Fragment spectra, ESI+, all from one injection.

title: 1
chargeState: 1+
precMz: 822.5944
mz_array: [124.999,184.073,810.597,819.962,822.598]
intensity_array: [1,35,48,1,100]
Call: Likely formula C47H84NO8P ([M+H]+, ion C47H85NO8P+). Likely class: Glycerophospholipids. Eluted at 410 s.
Fragment ions: m/z 822.598 C47H85NO8P+ (precursor); m/z 184.073 C5H15NO4P+

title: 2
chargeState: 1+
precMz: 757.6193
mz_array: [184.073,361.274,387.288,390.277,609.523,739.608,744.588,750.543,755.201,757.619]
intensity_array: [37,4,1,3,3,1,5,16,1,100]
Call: [M+H]+ of SM 38:2;O2, C43H85N2O6P (rule-based lipid annotation). Eluted at 411 s.
Fragment ions: m/z 757.619 C43H86N2O6P+ (precursor); m/z 184.073 C5H15NO4P+

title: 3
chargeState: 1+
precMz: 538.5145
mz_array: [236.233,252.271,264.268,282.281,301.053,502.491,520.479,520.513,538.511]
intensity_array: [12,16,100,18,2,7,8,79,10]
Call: Head-group and chain ions give ceramide: Cer 18:1;O2/16:0, C34H67NO3, [M+H]+. Eluted at 413 s.
Fragment ions: m/z 520.513 C34H66NO2+ loss of H2O; m/z 282.281 C18H36NO+; m/z 264.268 C18H34N+; m/z 252.271 C17H34N+

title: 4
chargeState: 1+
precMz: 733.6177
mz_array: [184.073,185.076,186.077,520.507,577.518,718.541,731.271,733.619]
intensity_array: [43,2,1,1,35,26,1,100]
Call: Lipid: SM 36:0;O2 (C41H85N2O6P, [M+H]+). Eluted at 414 s.
Fragment ions: m/z 733.619 C41H86N2O6P+ (precursor); m/z 184.073 C5H15NO4P+

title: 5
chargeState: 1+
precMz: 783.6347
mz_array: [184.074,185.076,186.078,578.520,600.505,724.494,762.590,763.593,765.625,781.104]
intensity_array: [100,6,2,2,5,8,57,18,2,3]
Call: Level 3: SM 40:3;O2 | C45H87N2O6P | [M+H]+. Eluted at 415 s.
Fragment ions: m/z 184.074 C5H15NO4P+

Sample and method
Run details: run type: pooled QC
Title: Metabolomics Workbench ST000668 - GNPS - Diet manipulation on the lipidome
MassIVE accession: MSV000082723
